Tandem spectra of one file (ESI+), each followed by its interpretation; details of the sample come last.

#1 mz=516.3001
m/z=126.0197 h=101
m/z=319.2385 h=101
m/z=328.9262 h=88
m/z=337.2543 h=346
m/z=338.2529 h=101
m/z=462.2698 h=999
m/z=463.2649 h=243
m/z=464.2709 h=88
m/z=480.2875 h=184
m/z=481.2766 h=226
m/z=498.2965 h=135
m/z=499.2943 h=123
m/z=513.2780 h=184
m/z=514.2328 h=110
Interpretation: Ion formula C26H46NO7S+; adduct and structure open. Class: Steroids and steroid derivatives. Confidence 0.98. Eluted at 3.2 min.
Peak assignments: 462.2698: C26H40NO4S+ (loss of 3 H2O); 319.2385: C24H31+; 126.0197: C2H8NO3S+

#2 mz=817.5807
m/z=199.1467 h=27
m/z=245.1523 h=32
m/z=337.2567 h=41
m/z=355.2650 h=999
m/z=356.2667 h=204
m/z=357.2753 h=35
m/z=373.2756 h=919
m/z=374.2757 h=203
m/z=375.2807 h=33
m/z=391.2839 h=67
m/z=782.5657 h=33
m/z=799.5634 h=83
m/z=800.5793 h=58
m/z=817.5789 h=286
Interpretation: Ion formula C48H81O10+; adduct and structure open. Class: Steroids and steroid derivatives. Confidence 1.00. Eluted at 3.7 min.
Ranked candidates for C24H40O5 [2M+H]+: cholic acid, CC(CCC(=O)O)C1CCC2C3C(O)CC4CC(O)CCC4(C)C3CC(O)C12C 30%; none of these 70%
Peak assignments: 817.5789: C48H81O10+ (precursor); 799.5634: C48H79O9+ (loss of H2O); 391.2839: C24H39O4+; 373.2756: C24H37O3+; 355.2650: C24H35O2+; 337.2567: C17H37O6+

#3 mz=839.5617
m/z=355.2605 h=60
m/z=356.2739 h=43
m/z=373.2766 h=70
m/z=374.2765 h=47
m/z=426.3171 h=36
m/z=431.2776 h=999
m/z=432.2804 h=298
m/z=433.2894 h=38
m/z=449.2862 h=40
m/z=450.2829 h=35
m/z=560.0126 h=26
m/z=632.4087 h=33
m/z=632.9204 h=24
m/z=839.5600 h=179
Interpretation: Ion formula C48H80NaO10+; adduct and structure open. Class: Steroids and steroid derivatives. Confidence 1.00. Eluted at 3.7 min.

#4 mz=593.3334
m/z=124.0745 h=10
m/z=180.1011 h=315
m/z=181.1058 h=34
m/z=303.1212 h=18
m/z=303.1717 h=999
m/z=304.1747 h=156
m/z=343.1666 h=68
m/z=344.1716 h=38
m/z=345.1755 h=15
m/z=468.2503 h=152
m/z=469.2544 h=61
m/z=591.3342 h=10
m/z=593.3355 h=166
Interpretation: Ion C33H45N4O6+, likely [M+H]+ of C33H44N4O6; structure open. Class: Tetrapyrroles and derivatives. Confidence 0.98. Eluted at 3.7 min.
Ranked candidates for C33H44N4O6 [M+H]+: Urobilinogen, CCC1=C(C)C(Cc2[nH]c(Cc3[nH]c(CC4NC(=O)C(C)=C4CC)c(C)c3CCC(=O)O)c(CCC(=O)O)c2C)NC1=O 47%; CCC1=C(C)C(Cc2[nH]c(Cc3[nH]c(CC4NC(=O)C(CC)=C4C)c(C)c3CCC(=O)O)c(CCC(=O)O)c2C)NC1=O 14%; none of these 39%
Peak assignments: 593.3355: C33H45N4O6+ (precursor); 180.1011: C10H14NO2+

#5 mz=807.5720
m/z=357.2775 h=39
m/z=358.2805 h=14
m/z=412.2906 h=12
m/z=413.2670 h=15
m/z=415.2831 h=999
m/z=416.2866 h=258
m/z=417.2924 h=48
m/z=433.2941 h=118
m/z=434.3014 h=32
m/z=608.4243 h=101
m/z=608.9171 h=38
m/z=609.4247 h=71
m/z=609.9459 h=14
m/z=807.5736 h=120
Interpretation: Ion formula C48H80NaO8+; adduct and structure open. Class: Steroids and steroid derivatives. Confidence 1.00. Eluted at 4.1 min.
Peak assignments: 807.5736: C48H80NaO8+ (precursor); 609.4247: C33H62NaO8+

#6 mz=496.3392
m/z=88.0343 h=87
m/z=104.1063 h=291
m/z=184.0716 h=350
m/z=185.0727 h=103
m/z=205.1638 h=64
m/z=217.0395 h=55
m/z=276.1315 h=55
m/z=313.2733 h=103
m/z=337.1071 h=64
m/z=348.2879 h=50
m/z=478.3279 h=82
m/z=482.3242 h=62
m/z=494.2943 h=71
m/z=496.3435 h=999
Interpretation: LPC 16:0, C24H50NO7P, [M+H]+; lysophosphatidylcholine by its class-specific fragments. Eluted at 4.4 min.
Peak assignments: 482.3242: C23H49NO7P+ (loss of CH2); 478.3279: C24H49NO6P+ (loss of H2O); 348.2879: C22H38NO2+; 313.2733: C19H37O3+; 184.0716: C5H15NO4P+; 104.1063: C5H14NO+

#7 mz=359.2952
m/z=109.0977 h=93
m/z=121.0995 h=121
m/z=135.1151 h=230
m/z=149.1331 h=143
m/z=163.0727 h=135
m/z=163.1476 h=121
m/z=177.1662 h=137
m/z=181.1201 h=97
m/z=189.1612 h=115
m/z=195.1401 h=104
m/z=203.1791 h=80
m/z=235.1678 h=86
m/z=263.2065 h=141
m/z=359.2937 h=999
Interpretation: Ion formula C24H39O2+; adduct and structure open. Confidence 0.94. Eluted at 4.7 min.
Peak assignments: 359.2937: C24H39O2+ (precursor); 235.1678: C15H23O2+; 203.1791: C15H23+; 189.1612: C14H21+; 181.1201: C11H17O2+; 163.1476: C12H19+; 149.1331: C11H17+; 135.1151: C10H15+; 121.0995: C9H13+

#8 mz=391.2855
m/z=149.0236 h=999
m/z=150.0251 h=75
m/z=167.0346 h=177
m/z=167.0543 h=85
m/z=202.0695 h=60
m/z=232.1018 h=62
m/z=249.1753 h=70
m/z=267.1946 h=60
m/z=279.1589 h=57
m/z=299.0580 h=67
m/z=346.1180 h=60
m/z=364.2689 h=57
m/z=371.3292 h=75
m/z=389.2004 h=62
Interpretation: Ion C24H39O4+, likely [M+H]+ of C24H38O4; structure open. Class: Benzene and substituted derivatives. Confidence 0.90. Eluted at 5.9 min.
Peak assignments: 279.1589: C16H23O4+; 267.1946: C16H27O3+; 167.0346: C8H7O4+; 149.0236: C8H5O3+

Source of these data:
Organism: Homo sapiens
Mass spectrometer: maXis
Study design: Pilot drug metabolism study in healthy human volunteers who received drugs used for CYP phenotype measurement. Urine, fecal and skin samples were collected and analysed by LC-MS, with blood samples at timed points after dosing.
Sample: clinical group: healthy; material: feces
Project: DrugMetabolism
Keywords: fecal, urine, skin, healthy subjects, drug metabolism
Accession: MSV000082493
